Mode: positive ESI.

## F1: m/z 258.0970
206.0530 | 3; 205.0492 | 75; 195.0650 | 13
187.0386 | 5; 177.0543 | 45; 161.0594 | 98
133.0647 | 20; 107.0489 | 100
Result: C11H16NO6+; most likely C11H12O6 as [M+NH4]+. No structure assigned. Retention 6.9 min.
Chance of each structure for C11H12O6 [M+NH4]+: Eucomic acid, O=C(O)CC(O)(Cc1ccc(O)cc1)C(=O)O (33%) | not listed (67%)
Fragment ions: 107.0489 = C7H7O+ | 133.0647 = C9H9O+ | 161.0594 = C10H9O2+ | 177.0543 = C10H9O3+ | 187.0386 = C11H7O3+ | 195.0650 = C10H11O4+ | 205.0492 = C11H9O4+

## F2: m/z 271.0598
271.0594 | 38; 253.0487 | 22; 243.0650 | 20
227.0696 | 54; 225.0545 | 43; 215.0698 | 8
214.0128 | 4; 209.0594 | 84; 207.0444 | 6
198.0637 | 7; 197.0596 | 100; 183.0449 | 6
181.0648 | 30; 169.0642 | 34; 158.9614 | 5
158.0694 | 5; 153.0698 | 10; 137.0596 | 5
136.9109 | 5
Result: Composition C15H11O5+; not identified further. Retention 8.8 min.
Fragment ions: 153.0698 = C12H9+ | 169.0642 = C12H9O+ | 181.0648 = C13H9O+ | 197.0596 = C13H9O2+ | 209.0594 = C14H9O2+ | 215.0698 = C13H11O3+ | 225.0545 = C14H9O3+ | 227.0696 = C14H11O3+ | 243.0650 = C14H11O4+ | 253.0487 = C15H9O4+ | 271.0594 = precursor

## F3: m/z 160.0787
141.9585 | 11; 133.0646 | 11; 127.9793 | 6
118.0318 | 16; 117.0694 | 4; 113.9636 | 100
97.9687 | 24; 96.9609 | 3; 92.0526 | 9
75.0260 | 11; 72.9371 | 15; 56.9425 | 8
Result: Unknown. Retention 2.4 min.

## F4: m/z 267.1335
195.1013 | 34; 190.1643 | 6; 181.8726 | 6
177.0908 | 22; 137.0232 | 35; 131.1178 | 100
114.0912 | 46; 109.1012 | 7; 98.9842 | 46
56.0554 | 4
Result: C13H19N2O4+; most likely C13H18N2O4 as [M+H]+. No structure assigned. Class: Benzene and substituted derivatives. Retention 4.7 min.
Chance of each structure for C13H18N2O4 [M+H]+: CC(=O)NCCCCNC(=O)c1cccc(O)c1O (in silico) (12%) | CC(=O)NCCCCNC(=O)c1ccc(O)cc1O (in silico) (3%) | not listed (85%)
Fragment ions: 109.1012 = C8H13+ | 114.0912 = C6H12NO+ | 131.1178 = C6H15N2O+ | 137.0232 = C7H5O3+ | 177.0908 = C11H13O2+ | 195.1013 = C11H15O3+

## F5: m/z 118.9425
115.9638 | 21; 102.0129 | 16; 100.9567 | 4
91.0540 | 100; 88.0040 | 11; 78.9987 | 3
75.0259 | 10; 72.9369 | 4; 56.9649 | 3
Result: Unknown. Retention 2.3 min.

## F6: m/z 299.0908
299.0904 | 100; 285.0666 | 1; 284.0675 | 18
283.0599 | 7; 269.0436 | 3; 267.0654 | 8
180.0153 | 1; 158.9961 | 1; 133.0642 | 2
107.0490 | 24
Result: C17H15O5+; most likely C17H14O5 as [M+H]+. No structure assigned. Retention 9.4 min.
Fragment ions: 107.0490 = C7H7O+ | 133.0642 = C9H9O+ | 267.0654 = C16H11O4+ | 269.0436 = C15H9O5+ | 283.0599 = C16H11O5+ | 284.0675 = C16H12O5+• | 299.0904 = precursor

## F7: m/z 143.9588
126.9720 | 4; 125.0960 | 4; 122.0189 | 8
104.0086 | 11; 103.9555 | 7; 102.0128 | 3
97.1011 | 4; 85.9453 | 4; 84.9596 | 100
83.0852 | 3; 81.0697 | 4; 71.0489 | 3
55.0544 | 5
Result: No confident match or formula. Retention 5.9 min.

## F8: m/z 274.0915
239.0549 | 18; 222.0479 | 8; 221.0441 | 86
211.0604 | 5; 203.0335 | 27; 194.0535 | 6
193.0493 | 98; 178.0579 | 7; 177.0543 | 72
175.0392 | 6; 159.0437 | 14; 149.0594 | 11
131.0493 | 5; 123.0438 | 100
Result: C11H16NO7+; most likely C11H12O7 as [M+NH4]+. No structure assigned. Retention 4.9 min.
Chance of each structure for C11H12O7 [M+NH4]+: 2-[(3,4-dihydroxyphenyl)methyl]-2-hydroxybutanedioic acid, O=C(O)CC(O)(Cc1ccc(O)c(O)c1)C(=O)O (23%) | not listed (77%)
Fragment ions: 123.0438 = C7H7O2+ | 131.0493 = C9H7O+ | 149.0594 = C9H9O2+ | 159.0437 = C10H7O2+ | 175.0392 = C10H7O3+ | 177.0543 = C10H9O3+ | 193.0493 = C10H9O4+ | 203.0335 = C11H7O4+ | 211.0604 = C10H11O5+ | 221.0441 = C11H9O5+ | 239.0549 = C11H11O6+

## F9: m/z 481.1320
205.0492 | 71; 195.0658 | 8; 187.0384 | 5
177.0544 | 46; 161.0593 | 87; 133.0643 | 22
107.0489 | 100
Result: Composition C22H25O12+; not identified further. Retention 7.2 min.
Chance of each structure for C11H12O6 [2M+H]+: Eucomic acid, O=C(O)CC(O)(Cc1ccc(O)cc1)C(=O)O (30%) | 2-hydroxy-2-[2-(4-hydroxyphenyl)ethyl]propanedioic acid, O=C(O)C(O)(CCc1ccc(O)cc1)C(=O)O (4%) | 2-hydroxy-3-[(4-hydroxyphenyl)methyl]butanedioic acid, O=C(O)C(O)C(Cc1ccc(O)cc1)C(=O)O (3%) | not listed (63%)
Fragment ions: 107.0489 = C7H7O+ | 133.0643 = C9H9O+ | 161.0593 = C10H9O2+ | 177.0544 = C10H9O3+ | 187.0384 = C11H7O3+ | 195.0658 = C10H11O4+ | 205.0492 = C11H9O4+

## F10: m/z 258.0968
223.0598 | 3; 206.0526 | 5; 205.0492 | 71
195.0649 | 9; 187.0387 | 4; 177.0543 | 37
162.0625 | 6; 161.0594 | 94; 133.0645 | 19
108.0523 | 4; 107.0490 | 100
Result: C11H16NO6+; most likely C11H12O6 as [M+NH4]+. No structure assigned. Retention 7.3 min.
Chance of each structure for C11H12O6 [M+NH4]+: Eucomic acid, O=C(O)CC(O)(Cc1ccc(O)cc1)C(=O)O (33%) | not listed (67%)
Fragment ions: 107.0490 = C7H7O+ | 133.0645 = C9H9O+ | 161.0594 = C10H9O2+ | 177.0543 = C10H9O3+ | 187.0387 = C11H7O3+ | 195.0649 = C10H11O4+ | 205.0492 = C11H9O4+

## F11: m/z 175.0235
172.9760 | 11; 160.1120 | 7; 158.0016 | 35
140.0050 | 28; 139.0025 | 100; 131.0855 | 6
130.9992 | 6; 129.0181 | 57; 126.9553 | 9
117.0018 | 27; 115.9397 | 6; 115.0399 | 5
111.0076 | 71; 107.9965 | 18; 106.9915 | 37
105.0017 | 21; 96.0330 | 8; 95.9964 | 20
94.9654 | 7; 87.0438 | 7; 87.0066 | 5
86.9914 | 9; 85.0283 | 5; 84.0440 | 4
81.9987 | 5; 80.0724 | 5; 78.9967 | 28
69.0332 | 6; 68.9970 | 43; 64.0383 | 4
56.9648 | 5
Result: Composition C6H7O6+; not identified further. Retention 1.8 min.
Chance of each structure: Citric acid, O=C(O)CC(O)(CC(=O)O)C(=O)O as [M+H-H2O]+ (29%) | 3,4-dihydroxyhexa-2,4-dienedioic acid, O=C(O)C=C(O)C(O)=CC(=O)O as [M+H]+ (17%) | Aconitic acid, O=C(O)C=C(CC(=O)O)C(=O)O as [M+H]+ (15%) | not listed (39%)
Fragment ions: 68.9970 = C3HO2+ | 69.0332 = C4H5O+ | 85.0283 = C4H5O2+ | 87.0066 = C3H3O3+ | 87.0438 = C4H7O2+ | 111.0076 = C5H3O3+ | 129.0181 = C5H5O4+

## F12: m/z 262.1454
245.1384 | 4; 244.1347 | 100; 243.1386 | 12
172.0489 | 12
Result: Unknown. Retention 1.5 min.

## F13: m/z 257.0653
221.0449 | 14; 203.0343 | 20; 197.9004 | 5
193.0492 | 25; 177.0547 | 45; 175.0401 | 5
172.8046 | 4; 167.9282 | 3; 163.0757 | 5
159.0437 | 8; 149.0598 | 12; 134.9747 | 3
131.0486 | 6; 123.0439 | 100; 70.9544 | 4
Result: C11H13O7+; most likely C11H12O7 as [M+H]+. No structure assigned. Retention 4.8 min.
Chance of each structure for C11H12O7 [M+H]+: 2-[(3,4-dihydroxyphenyl)methyl]-2-hydroxybutanedioic acid, O=C(O)CC(O)(Cc1ccc(O)c(O)c1)C(=O)O (23%) | Piscidic Acid, O=C(O)C(O)C(O)(Cc1ccc(O)cc1)C(=O)O (8%) | not listed (69%)
Fragment ions: 123.0439 = C7H7O2+ | 131.0486 = C9H7O+ | 149.0598 = C9H9O2+ | 159.0437 = C10H7O2+ | 177.0547 = C10H9O3+ | 193.0492 = C10H9O4+ | 203.0343 = C11H7O4+ | 221.0449 = C11H9O5+

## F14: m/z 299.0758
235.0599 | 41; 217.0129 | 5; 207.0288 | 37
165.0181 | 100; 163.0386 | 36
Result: Ion formula probably C13H15O8+. Retention 8.2 min.
Fragment ions: 163.0386 = C9H7O3+ | 165.0181 = C8H5O4+ | 207.0288 = C10H7O5+ | 235.0599 = C12H11O5+

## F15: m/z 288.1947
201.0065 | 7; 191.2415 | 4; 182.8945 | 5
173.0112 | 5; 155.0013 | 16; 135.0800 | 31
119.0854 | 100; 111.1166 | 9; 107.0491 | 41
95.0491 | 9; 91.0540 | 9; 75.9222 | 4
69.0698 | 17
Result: C18H26NO2+; most likely C18H22O2 as [M+NH4]+. No structure assigned. Class: Benzene and substituted derivatives. Retention 2.6 min.
Chance of each structure for C18H22O2 [M+NH4]+: Dicumyl peroxide, CC(C)(OOC(C)(C)c1ccccc1)c1ccccc1 (10%) | not listed (90%)
Fragment ions: 69.0698 = C5H9+ | 91.0540 = C7H7+ | 95.0491 = C6H7O+ | 107.0491 = C7H7O+ | 111.1166 = C8H15+ | 119.0854 = C9H11+ | 135.0800 = C9H11O+

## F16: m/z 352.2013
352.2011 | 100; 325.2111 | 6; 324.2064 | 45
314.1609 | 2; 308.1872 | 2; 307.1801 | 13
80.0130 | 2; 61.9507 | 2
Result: C21H26N3O2+; most likely C21H25N3O2 as [M+H]+. No structure assigned. Retention 5.8 min.
Chance of each structure for C21H25N3O2 [M+H]+: CC1(C)C2CC34CCCN3CC2(CC12C(=O)Nc1ccccc12)NC4=O (36%) | CC1(C)C2=Nc3ccccc3C2(O)CC23CN4CCCC4(CC21)C(=O)N3 (7%) | CC1(C)c2[nH]c3ccccc3c2CC23CN4CC(O)CC4(CC21)C(=O)N3 (in silico) (3%) | not listed (54%)
Fragment ions: 80.0130 = C4H2NO+ | 307.1801 = C20H23N2O+ | 324.2064 = C20H26N3O+ | 352.2011 = precursor

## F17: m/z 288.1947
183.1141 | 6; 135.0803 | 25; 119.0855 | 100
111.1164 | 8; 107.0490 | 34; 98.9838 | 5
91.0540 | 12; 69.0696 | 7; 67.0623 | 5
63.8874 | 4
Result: C18H26NO2+; most likely C18H22O2 as [M+NH4]+. No structure assigned. Class: Benzene and substituted derivatives. Retention 6.1 min.
Chance of each structure for C18H22O2 [M+NH4]+: Dicumyl peroxide, CC(C)(OOC(C)(C)c1ccccc1)c1ccccc1 (10%) | not listed (90%)
Fragment ions: 69.0696 = C5H9+ | 91.0540 = C7H7+ | 107.0490 = C7H7O+ | 111.1164 = C8H15+ | 119.0855 = C9H11+ | 135.0803 = C9H11O+

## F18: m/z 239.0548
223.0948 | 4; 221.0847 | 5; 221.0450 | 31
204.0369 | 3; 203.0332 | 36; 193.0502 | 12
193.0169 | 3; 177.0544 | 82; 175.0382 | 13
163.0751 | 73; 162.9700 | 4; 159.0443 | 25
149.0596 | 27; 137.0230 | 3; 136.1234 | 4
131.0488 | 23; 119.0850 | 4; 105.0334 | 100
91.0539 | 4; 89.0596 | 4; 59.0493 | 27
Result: Composition C11H11O6+; not identified further. Retention 4.8 min.
Fragment ions: 59.0493 = C3H7O+ | 105.0334 = C7H5O+ | 131.0488 = C9H7O+ | 149.0596 = C9H9O2+ | 159.0443 = C10H7O2+ | 175.0382 = C10H7O3+ | 177.0544 = C10H9O3+ | 193.0502 = C10H9O4+ | 203.0332 = C11H7O4+ | 221.0450 = C11H9O5+

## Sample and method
Organisms in the study include: Aspergillaceae sp., Meruliaceae sp.
Mass spectrometer: Q Exactive Plus
This injection: method: reverse phase LC-MS/MS, Q Exactive Plus; extract: ethanol swab extract; material: surface swab of wetted wood coupon (microbial growth)
Study: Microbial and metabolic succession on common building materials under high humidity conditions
